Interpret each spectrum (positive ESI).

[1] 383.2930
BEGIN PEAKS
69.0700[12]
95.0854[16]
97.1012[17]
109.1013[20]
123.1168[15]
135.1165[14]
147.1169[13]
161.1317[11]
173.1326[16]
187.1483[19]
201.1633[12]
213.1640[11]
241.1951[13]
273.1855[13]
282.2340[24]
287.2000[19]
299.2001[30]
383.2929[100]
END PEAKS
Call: Composition C26H39O2+; not identified further. Estimated probability 0.99. RT 7.5 min.
Peak assignments: 69.0700: C5H9+ | 95.0854: C7H11+ | 97.1012: C7H13+ | 109.1013: C8H13+ | 123.1168: C9H15+ | 135.1165: C10H15+ | 147.1169: C11H15+ | 161.1317: C12H17+ | 173.1326: C13H17+ | 187.1483: C14H19+ (C12H20O2 lost) | 201.1633: C15H21+ (C11H18O2 lost) | 213.1640: C16H21+ (C10H18O2 lost) | 241.1951: C18H25+ (C8H14O2 lost) | 273.1855: C18H25O2+ (C8H14 lost) | 282.2340: C21H30+• | 287.2000: C19H27O2+ (C7H12 lost) | 299.2001: C20H27O2+ (C6H12 lost) | 383.2929: C26H39O2+ precursor
Structure candidates for C26H42O4 [M+H-2H2O]+, most likely first: CC=C1C(O)C2C(CCC3(C)C(C(C)CCC(=O)O)CCC23)C2(C)CCC(O)CC12: 13% | COC(=O)C(C)C1CCC2(C)C3=C(CC(O)C12C)C1(C)CCC(O)C(C)(C)C1CC3: 5% | other: 82%

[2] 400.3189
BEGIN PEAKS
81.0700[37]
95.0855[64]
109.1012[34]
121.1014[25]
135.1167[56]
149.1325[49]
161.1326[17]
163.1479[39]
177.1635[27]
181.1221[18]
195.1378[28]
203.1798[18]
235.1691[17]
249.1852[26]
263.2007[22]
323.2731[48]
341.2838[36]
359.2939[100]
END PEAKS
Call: Composition C26H42NO2+; not identified further. Class: Steroids and steroid derivatives. Estimated probability 0.97. RT 7.2 min.
Peak assignments: 81.0700: C6H9+ | 95.0855: C7H11+ | 109.1012: C8H13+ | 121.1014: C9H13+ | 135.1167: C10H15+ | 149.1325: C11H17+ | 161.1326: C12H17+ | 163.1479: C12H19+ | 177.1635: C13H21+ | 181.1221: C11H17O2+ | 195.1378: C12H19O2+ | 203.1798: C15H23+ (C11H19NO2 lost) | 235.1691: C15H23O2+ (C11H19N lost) | 249.1852: C16H25O2+ (C10H17N lost) | 263.2007: C17H27O2+ (C9H15N lost) | 323.2731: C24H35+ (C2H7NO2 lost) | 341.2838: C24H37O+ (C2H5NO lost) | 359.2939: C24H39O2+ (C2H3N lost)

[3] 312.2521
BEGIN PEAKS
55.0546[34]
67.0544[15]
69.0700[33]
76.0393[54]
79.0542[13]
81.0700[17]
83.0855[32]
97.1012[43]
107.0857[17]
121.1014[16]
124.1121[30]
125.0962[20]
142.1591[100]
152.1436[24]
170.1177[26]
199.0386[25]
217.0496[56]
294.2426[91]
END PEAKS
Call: Composition C18H34NO3+; not identified further. Estimated probability 0.99. RT 7.3 min.
Peak assignments: 55.0546: C4H7+ | 67.0544: C5H7+ | 69.0700: C5H9+ | 76.0393: C2H6NO2+ | 79.0542: C6H7+ | 81.0700: C6H9+ | 83.0855: C6H11+ | 97.1012: C7H13+ | 107.0857: C8H11+ | 121.1014: C9H13+ (C9H21NO3 lost) | 124.1121: C8H14N+ (C10H20O3 lost) | 125.0962: C8H13O+ (C10H21NO2 lost) | 142.1591: C9H20N+ (C9H14O3 lost) | 152.1436: C10H18N+ (C8H16O3 lost) | 170.1177: C9H16NO2+ (C9H18O lost) | 294.2426: C18H32NO2+ (H2O lost)

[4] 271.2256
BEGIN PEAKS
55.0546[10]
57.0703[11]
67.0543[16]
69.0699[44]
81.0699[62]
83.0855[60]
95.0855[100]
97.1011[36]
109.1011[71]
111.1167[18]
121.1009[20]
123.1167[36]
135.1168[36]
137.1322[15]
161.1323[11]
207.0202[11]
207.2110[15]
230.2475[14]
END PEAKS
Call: Composition C16H31O3+; not identified further. Class: Fatty Acyls. Estimated probability 1.00. RT 7.0 min.
Peak assignments: 55.0546: C4H7+ | 57.0703: C4H9+ | 67.0543: C5H7+ | 69.0699: C5H9+ | 81.0699: C6H9+ (C10H22O3 lost) | 83.0855: C6H11+ (C10H20O3 lost) | 95.0855: C7H11+ (C9H20O3 lost) | 97.1011: C7H13+ (C9H18O3 lost) | 109.1011: C8H13+ (C8H18O3 lost) | 111.1167: C8H15+ (C8H16O3 lost) | 121.1009: C9H13+ (C7H18O3 lost) | 123.1167: C9H15+ (C7H16O3 lost) | 135.1168: C10H15+ (C6H16O3 lost) | 137.1322: C10H17+ (C6H14O3 lost) | 207.2110: C15H27+ (CH2O2 + H2O lost)

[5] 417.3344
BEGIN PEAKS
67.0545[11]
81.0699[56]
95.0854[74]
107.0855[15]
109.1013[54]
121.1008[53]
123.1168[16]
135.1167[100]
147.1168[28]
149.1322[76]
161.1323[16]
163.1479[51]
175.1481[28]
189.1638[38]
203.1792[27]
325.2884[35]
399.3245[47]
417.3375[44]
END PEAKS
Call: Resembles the [M+H-H2O]+ spectrum of Lithocholic acid (CC(CCC(=O)O)C1CCC2C3CCC4CC(O)CCC4(C)C3CCC12C, m/z 359.2945); the precursor differs by +C3H6O. Ion formula C27H45O3+. The formula is firmer than the structure. RT 7.6 min.
Peak assignments: 67.0545: C5H7+ | 81.0699: C6H9+ | 95.0854: C7H11+ | 107.0855: C8H11+ | 109.1013: C8H13+ | 121.1008: C9H13+ | 123.1168: C9H15+ | 135.1167: C10H15+ | 147.1168: C11H15+ | 149.1322: C11H17+ | 161.1323: C12H17+ | 163.1479: C12H19+ | 175.1481: C13H19+ | 189.1638: C14H21+ | 203.1792: C15H23+ | 417.3375: C27H45O3+ precursor

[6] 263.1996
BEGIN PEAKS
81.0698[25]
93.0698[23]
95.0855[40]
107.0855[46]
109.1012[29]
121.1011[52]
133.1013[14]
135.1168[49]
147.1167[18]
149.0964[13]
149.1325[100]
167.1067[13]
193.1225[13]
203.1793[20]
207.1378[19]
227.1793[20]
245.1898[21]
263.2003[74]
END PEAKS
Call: Composition C17H27O2+; not identified further. Estimated probability 1.00. RT 7.7 min.
Peak assignments: 81.0698: C6H9+ (C11H18O2 lost) | 93.0698: C7H9+ (C10H18O2 lost) | 95.0855: C7H11+ (C10H16O2 lost) | 107.0855: C8H11+ (C9H16O2 lost) | 109.1012: C8H13+ (C9H14O2 lost) | 121.1011: C9H13+ (C8H14O2 lost) | 133.1013: C10H13+ (C7H14O2 lost) | 135.1168: C10H15+ (C7H12O2 lost) | 147.1167: C11H15+ (C6H12O2 lost) | 149.0964: C10H13O+ (C7H14O lost) | 149.1325: C11H17+ (C6H10O2 lost) | 167.1067: C10H15O2+ (C7H12 lost) | 193.1225: C12H17O2+ (C5H10 lost) | 203.1793: C15H23+ (C2H4O2 lost) | 207.1378: C13H19O2+ (C4H8 lost) | 227.1793: C17H23+ (2 H2O lost) | 245.1898: C17H25O+ (H2O lost) | 263.2003: C17H27O2+ precursor

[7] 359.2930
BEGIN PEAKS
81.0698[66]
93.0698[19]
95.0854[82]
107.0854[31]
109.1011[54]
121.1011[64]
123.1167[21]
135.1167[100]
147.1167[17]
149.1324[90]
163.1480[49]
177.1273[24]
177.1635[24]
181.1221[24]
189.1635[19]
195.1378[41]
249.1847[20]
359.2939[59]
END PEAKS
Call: Composition C24H39O2+; not identified further. Class: Steroids and steroid derivatives. Estimated probability 1.00. RT 7.6 min.
Peak assignments: 81.0698: C6H9+ | 93.0698: C7H9+ | 95.0854: C7H11+ | 107.0854: C8H11+ | 109.1011: C8H13+ | 121.1011: C9H13+ | 123.1167: C9H15+ | 135.1167: C10H15+ | 147.1167: C11H15+ | 149.1324: C11H17+ | 163.1480: C12H19+ (C12H20O2 lost) | 177.1273: C12H17O+ (C12H22O lost) | 177.1635: C13H21+ (C11H18O2 lost) | 181.1221: C11H17O2+ (C13H22 lost) | 189.1635: C14H21+ (C10H18O2 lost) | 195.1378: C12H19O2+ (C12H20 lost) | 249.1847: C16H25O2+ (C8H14 lost) | 359.2939: C24H39O2+ precursor

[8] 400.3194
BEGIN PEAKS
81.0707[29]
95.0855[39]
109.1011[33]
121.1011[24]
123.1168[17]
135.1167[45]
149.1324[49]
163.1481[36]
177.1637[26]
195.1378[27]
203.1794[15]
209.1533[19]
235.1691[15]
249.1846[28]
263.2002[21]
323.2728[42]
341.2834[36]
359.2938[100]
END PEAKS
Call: Composition C26H42NO2+; not identified further. Class: Steroids and steroid derivatives. Estimated probability 0.97. RT 7.7 min.
Peak assignments: 81.0707: C6H9+ | 95.0855: C7H11+ | 109.1011: C8H13+ | 121.1011: C9H13+ | 123.1168: C9H15+ | 135.1167: C10H15+ | 149.1324: C11H17+ | 163.1481: C12H19+ | 177.1637: C13H21+ | 195.1378: C12H19O2+ | 203.1794: C15H23+ (C11H19NO2 lost) | 209.1533: C13H21O2+ (C13H21N lost) | 235.1691: C15H23O2+ (C11H19N lost) | 249.1846: C16H25O2+ (C10H17N lost) | 263.2002: C17H27O2+ (C9H15N lost) | 323.2728: C24H35+ (C2H7NO2 lost) | 341.2834: C24H37O+ (C2H5NO lost) | 359.2938: C24H39O2+ (C2H3N lost)

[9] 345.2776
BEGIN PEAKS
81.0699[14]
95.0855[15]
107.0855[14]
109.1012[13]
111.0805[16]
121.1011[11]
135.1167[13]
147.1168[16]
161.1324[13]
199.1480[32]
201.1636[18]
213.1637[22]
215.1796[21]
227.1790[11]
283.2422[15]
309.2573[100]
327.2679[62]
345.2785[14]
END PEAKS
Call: Composition C23H37O2+; not identified further. Class: Steroids and steroid derivatives. Estimated probability 1.00. RT 7.1 min.
Peak assignments: 81.0699: C6H9+ | 95.0855: C7H11+ | 107.0855: C8H11+ | 109.1012: C8H13+ | 111.0805: C7H11O+ | 121.1011: C9H13+ | 135.1167: C10H15+ | 147.1168: C11H15+ (C12H22O2 lost) | 161.1324: C12H17+ (C11H20O2 lost) | 199.1480: C15H19+ (C8H18O2 lost) | 201.1636: C15H21+ (C8H16O2 lost) | 213.1637: C16H21+ (C7H16O2 lost) | 215.1796: C16H23+ (C7H14O2 lost) | 227.1790: C17H23+ (C6H14O2 lost) | 283.2422: C21H31+ (C2H6O2 lost) | 309.2573: C23H33+ (2 H2O lost) | 327.2679: C23H35O+ (H2O lost) | 345.2785: C23H37O2+ precursor

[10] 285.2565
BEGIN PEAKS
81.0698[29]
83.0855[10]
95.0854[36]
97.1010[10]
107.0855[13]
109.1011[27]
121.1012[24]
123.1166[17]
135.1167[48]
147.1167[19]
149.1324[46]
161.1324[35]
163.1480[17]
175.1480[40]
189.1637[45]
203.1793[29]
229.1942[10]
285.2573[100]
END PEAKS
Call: Composition C21H33+; not identified further. Class: Steroids and steroid derivatives. Estimated probability 1.00. RT 7.0 min.
Peak assignments: 81.0698: C6H9+ | 83.0855: C6H11+ | 95.0854: C7H11+ (C14H22 lost) | 97.1010: C7H13+ (C14H20 lost) | 107.0855: C8H11+ (C13H22 lost) | 109.1011: C8H13+ (C13H20 lost) | 121.1012: C9H13+ (C12H20 lost) | 123.1166: C9H15+ (C12H18 lost) | 135.1167: C10H15+ (C11H18 lost) | 147.1167: C11H15+ (C10H18 lost) | 149.1324: C11H17+ (C10H16 lost) | 161.1324: C12H17+ (C9H16 lost) | 163.1480: C12H19+ (C9H14 lost) | 175.1480: C13H19+ (C8H14 lost) | 189.1637: C14H21+ (C7H12 lost) | 203.1793: C15H23+ (C6H10 lost) | 229.1942: C17H25+ (C4H8 lost) | 285.2573: C21H33+ precursor
Structure candidates, most likely first: pregnanediol, CC(O)C1CCC2C3CCC4CC(O)CCC4(C)C3CCC12C as [M+H-2H2O]+: 25% | 5alpha-pregnene-3beta-ol, C=CC1CCC2C3CCC4CC(O)CCC4(C)C3CCC12C as [M+H-H2O]+: 4% | other: 71%

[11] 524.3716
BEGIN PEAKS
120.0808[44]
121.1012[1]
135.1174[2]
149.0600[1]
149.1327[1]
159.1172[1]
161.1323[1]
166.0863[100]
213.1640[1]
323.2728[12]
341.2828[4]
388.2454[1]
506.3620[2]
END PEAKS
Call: Level 2: C33H49NO4 | [M+H]+ | OC1CCC2(C)C(CCC3C2CCC2(C)C(C(C)CCC(=O)NC(Cc4ccccc4)C(=O)O)CCC32)C1. RT 7.6 min.
Peak assignments: 120.0808: C8H10N+ phenylalanine immonium | 121.1012: C9H13+ | 135.1174: C10H15+ | 149.0600: C9H9O2+ (piece *C(Cc1ccccc1)C(=O)O) | 149.1327: C11H17+ | 159.1172: C12H15+ | 161.1323: C12H17+ | 166.0863: C9H12NO2+ (piece *NC(Cc1ccccc1)C(=O)O) | 213.1640: C16H21+ | 323.2728: C24H35+ | 341.2828: C24H37O+ (C9H13NO3 lost) | 506.3620: C33H48NO3+ (H2O lost)

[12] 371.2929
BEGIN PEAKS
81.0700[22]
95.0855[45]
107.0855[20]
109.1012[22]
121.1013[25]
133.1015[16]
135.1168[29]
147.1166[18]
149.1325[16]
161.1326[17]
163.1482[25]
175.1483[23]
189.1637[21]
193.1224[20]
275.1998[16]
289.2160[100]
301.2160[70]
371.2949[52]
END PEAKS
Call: Likely formula C25H42O4 ([M+H-2H2O]+, ion C25H39O2+). Class: Steroids and steroid derivatives. Estimated probability 0.77. RT 7.4 min.
Peak assignments: 81.0700: C6H9+ | 95.0855: C7H11+ | 107.0855: C8H11+ | 109.1012: C8H13+ | 121.1013: C9H13+ | 133.1015: C10H13+ | 135.1168: C10H15+ | 147.1166: C11H15+ | 149.1325: C11H17+ | 161.1326: C12H17+ | 163.1482: C12H19+ | 175.1483: C13H19+ (C12H20O2 lost) | 189.1637: C14H21+ (C11H18O2 lost) | 193.1224: C12H17O2+ (C13H22 lost) | 275.1998: C18H27O2+ (C7H12 lost) | 289.2160: C19H29O2+ (C6H10 lost) | 301.2160: C20H29O2+ (C5H10 lost) | 371.2949: C25H39O2+ precursor
Structure candidates for C25H42O4 [M+H-2H2O]+, most likely first: CC(CCC(=O)O)C1CCC2C3C(O)C(C)C4CC(O)CCC4(C)C3CCC12C: 6% | CC(CCC(=O)O)C1CCC2C3C(O)CC4CC(O)CC(C)C4(C)C3CCC12C: 4% | other: 90%

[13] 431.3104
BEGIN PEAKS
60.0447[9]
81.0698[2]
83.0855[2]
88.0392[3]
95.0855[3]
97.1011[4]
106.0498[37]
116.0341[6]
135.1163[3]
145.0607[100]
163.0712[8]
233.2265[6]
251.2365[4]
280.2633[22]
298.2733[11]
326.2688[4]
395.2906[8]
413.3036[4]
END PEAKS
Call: Likely formula C22H42N2O6 ([M+H]+, ion C22H43N2O6+). Class: Carboxylic acids and derivatives. Estimated probability 0.99. RT 7.0 min.
Peak assignments: 60.0447: C2H6NO+ | 106.0498: C3H8NO3+ | 116.0341: C4H6NO3+ | 145.0607: C5H9N2O3+ | 163.0712: C5H11N2O4+ | 233.2265: C17H29+ (C5H14N2O6 lost) | 251.2365: C17H31O+ (C5H12N2O5 lost) | 280.2633: C18H34NO+ (C4H9NO5 lost) | 298.2733: C18H36NO2+ (C4H7NO4 lost) | 326.2688: C19H36NO3+ (C3H7NO3 lost) | 395.2906: C22H39N2O4+ (2 H2O lost)
Structure candidates for C22H42N2O6 [M+H]+, most likely first: N-3-hydroxy-13-methyl-hexadecanoyl glycyl-serine, CC(C)CCCCCCCCCCCC(O)CC(=O)NCC(=O)NC(CO)C(=O)O: 30% | CCCCCCCCCCCCCCC(O)CC(=O)NCC(=O)NC(CO)C(=O)O (in silico): 3% | CCCC(C)CCCCCCCCCC(O)CC(=O)NCC(=O)NC(CO)C(=O)O: 3% | other: 64%

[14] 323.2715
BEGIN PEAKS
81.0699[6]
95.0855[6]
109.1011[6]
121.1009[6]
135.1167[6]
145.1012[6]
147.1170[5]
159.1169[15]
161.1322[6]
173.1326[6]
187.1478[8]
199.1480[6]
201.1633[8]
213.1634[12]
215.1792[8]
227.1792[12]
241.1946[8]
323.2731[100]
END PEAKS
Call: Composition C24H35+; not identified further. Estimated probability 0.94. RT 6.9 min.
Peak assignments: 81.0699: C6H9+ | 95.0855: C7H11+ | 109.1011: C8H13+ | 121.1009: C9H13+ | 135.1167: C10H15+ (C14H20 lost) | 145.1012: C11H13+ (C13H22 lost) | 147.1170: C11H15+ (C13H20 lost) | 159.1169: C12H15+ (C12H20 lost) | 161.1322: C12H17+ (C12H18 lost) | 173.1326: C13H17+ (C11H18 lost) | 187.1478: C14H19+ (C10H16 lost) | 199.1480: C15H19+ (C9H16 lost) | 201.1633: C15H21+ (C9H14 lost) | 213.1634: C16H21+ (C8H14 lost) | 215.1792: C16H23+ (C8H12 lost) | 227.1792: C17H23+ (C7H12 lost) | 241.1946: C18H25+ (C6H10 lost) | 323.2731: C24H35+ precursor

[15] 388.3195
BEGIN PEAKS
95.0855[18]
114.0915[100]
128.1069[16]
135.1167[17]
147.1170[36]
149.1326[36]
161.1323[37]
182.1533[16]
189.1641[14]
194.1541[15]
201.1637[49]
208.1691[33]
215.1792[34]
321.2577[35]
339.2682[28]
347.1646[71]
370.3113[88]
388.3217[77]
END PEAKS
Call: Composition C25H42NO2+; not identified further. Class: Steroids and steroid derivatives. Estimated probability 0.99. RT 7.4 min.
Peak assignments: 95.0855: C7H11+ | 114.0915: C6H12NO+ | 128.1069: C7H14NO+ | 135.1167: C10H15+ | 147.1170: C11H15+ | 149.1326: C11H17+ | 161.1323: C12H17+ | 182.1533: C11H20NO+ | 189.1641: C14H21+ (C11H21NO2 lost) | 194.1541: C12H20NO+ (C13H22O lost) | 201.1637: C15H21+ (C10H21NO2 lost) | 208.1691: C13H22NO+ (C12H20O lost) | 215.1792: C16H23+ (C9H19NO2 lost) | 321.2577: C24H33+ (CH9NO2 lost) | 339.2682: C24H35O+ (CH7NO lost) | 370.3113: C25H40NO+ (H2O lost) | 388.3217: C25H42NO2+ precursor

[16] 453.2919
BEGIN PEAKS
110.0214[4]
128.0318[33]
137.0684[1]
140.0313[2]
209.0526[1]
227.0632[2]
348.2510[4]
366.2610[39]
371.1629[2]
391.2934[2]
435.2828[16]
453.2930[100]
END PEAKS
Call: Likely formula C22H42N2O6 ([M+Na]+, ion C22H42N2NaO6+). Class: Carboxylic acids and derivatives. Estimated probability 1.00. RT 7.1 min.
Peak assignments: 110.0214: C3H5NNaO2+ | 128.0318: C3H7NNaO3+ | 140.0313: C4H7NNaO3+ | 227.0632: C7H12N2NaO5+ | 348.2510: C19H35NNaO3+ (C3H7NO3 lost) | 366.2610: C19H37NNaO4+ (C3H5NO2 lost) | 391.2934: C21H40N2NaO3+ (CH2O3 lost) | 435.2828: C22H40N2NaO5+ (H2O lost) | 453.2930: C22H42N2NaO6+ precursor
Structure candidates for C22H42N2O6 [M+Na]+, most likely first: N-3-hydroxy-13-methyl-hexadecanoyl glycyl-serine, CC(C)CCCCCCCCCCCC(O)CC(=O)NCC(=O)NC(CO)C(=O)O: 44% | CCCCCCCCCCCCCCC(O)CC(=O)NCC(=O)NC(CO)C(=O)O (in silico): 5% | other: 51%

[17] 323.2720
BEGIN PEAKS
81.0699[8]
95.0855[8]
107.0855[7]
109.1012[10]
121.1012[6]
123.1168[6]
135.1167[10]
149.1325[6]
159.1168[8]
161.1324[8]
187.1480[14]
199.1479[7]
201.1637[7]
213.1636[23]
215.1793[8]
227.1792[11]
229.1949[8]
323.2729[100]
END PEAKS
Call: Composition C24H35+; not identified further. Estimated probability 0.94. RT 7.7 min.
Peak assignments: 81.0699: C6H9+ | 95.0855: C7H11+ | 107.0855: C8H11+ | 109.1012: C8H13+ | 121.1012: C9H13+ | 123.1168: C9H15+ | 135.1167: C10H15+ (C14H20 lost) | 149.1325: C11H17+ (C13H18 lost) | 159.1168: C12H15+ (C12H20 lost) | 161.1324: C12H17+ (C12H18 lost) | 187.1480: C14H19+ (C10H16 lost) | 199.1479: C15H19+ (C9H16 lost) | 201.1637: C15H21+ (C9H14 lost) | 213.1636: C16H21+ (C8H14 lost) | 215.1793: C16H23+ (C8H12 lost) | 227.1792: C17H23+ (C7H12 lost) | 229.1949: C17H25+ (C7H10 lost) | 323.2729: C24H35+ precursor

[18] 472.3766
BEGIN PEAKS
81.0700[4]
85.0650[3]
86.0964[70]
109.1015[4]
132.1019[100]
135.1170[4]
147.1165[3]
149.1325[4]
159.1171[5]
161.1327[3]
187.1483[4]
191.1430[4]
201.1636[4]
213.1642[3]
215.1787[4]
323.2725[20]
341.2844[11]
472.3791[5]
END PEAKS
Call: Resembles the [M+H-2H2O]+ spectrum of Ile-HDCA (CCC(C)C(NC(=O)CCC(C)C1CCC2C3CC(O)C4CC(O)CCC4(C)C3CCC12C)C(=O)O, m/z 470.3629); the precursor differs by +H2. That gives C30H50NO3+. RT 7.6 min.
Peak assignments: 81.0700: C6H9+ | 85.0650: C5H9O+ | 86.0964: C5H12N+ | 109.1015: C8H13+ | 132.1019: C6H14NO2+ | 135.1170: C10H15+ | 147.1165: C11H15+ | 149.1325: C11H17+ | 159.1171: C12H15+ | 161.1327: C12H17+ | 187.1483: C14H19+ | 191.1430: C13H19O+ | 201.1636: C15H21+ | 213.1642: C16H21+ | 215.1787: C16H23+ | 323.2725: C24H35+ (C6H15NO3 lost) | 341.2844: C24H37O+ (C6H13NO2 lost) | 472.3791: C30H50NO3+ precursor

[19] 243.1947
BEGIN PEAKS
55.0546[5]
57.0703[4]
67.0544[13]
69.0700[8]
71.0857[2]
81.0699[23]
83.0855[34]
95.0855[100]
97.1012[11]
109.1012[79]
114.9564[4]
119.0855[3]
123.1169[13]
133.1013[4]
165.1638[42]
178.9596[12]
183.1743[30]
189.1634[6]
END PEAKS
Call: Composition C14H27O3+; not identified further. Estimated probability 1.00. RT 7.1 min.
Peak assignments: 55.0546: C4H7+ (C10H20O3 lost) | 67.0544: C5H7+ (C9H20O3 lost) | 69.0700: C5H9+ (C9H18O3 lost) | 81.0699: C6H9+ (C8H18O3 lost) | 83.0855: C6H11+ (C8H16O3 lost) | 95.0855: C7H11+ (C7H16O3 lost) | 97.1012: C7H13+ (C7H14O3 lost) | 109.1012: C8H13+ (C6H14O3 lost) | 123.1169: C9H15+ (C5H12O3 lost) | 165.1638: C12H21+ (C2H6O3 lost) | 183.1743: C12H23O+ (C2H4O2 lost) | 189.1634: C14H21+ (3 H2O lost)
Structure candidates for C14H26O3 [M+H]+, most likely first: [(Z)-12-hydroxydodec-9-enyl] acetate, CC(=O)OCCCCCCCCC=CCCO: 15% | other: 85%

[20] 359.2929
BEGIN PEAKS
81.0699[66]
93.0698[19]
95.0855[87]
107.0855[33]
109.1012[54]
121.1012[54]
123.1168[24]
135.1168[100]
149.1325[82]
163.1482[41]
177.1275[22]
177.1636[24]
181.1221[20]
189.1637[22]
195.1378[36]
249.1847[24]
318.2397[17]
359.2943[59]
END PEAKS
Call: Composition C24H39O2+; not identified further. Class: Steroids and steroid derivatives. Estimated probability 1.00. RT 7.2 min.
Peak assignments: 81.0699: C6H9+ | 93.0698: C7H9+ | 95.0855: C7H11+ | 107.0855: C8H11+ | 109.1012: C8H13+ | 121.1012: C9H13+ | 123.1168: C9H15+ | 135.1168: C10H15+ | 149.1325: C11H17+ | 163.1482: C12H19+ (C12H20O2 lost) | 177.1275: C12H17O+ (C12H22O lost) | 177.1636: C13H21+ (C11H18O2 lost) | 181.1221: C11H17O2+ (C13H22 lost) | 189.1637: C14H21+ (C10H18O2 lost) | 195.1378: C12H19O2+ (C12H20 lost) | 249.1847: C16H25O2+ (C8H14 lost) | 359.2943: C24H39O2+ precursor

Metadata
Species: Hyaena hyaena
Acquired on: Q Exactive
Study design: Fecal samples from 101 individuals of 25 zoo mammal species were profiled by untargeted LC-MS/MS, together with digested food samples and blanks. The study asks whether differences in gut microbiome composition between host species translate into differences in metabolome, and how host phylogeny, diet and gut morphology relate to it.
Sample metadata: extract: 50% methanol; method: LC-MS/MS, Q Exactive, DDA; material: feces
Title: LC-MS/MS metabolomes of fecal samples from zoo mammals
Tags: Feces
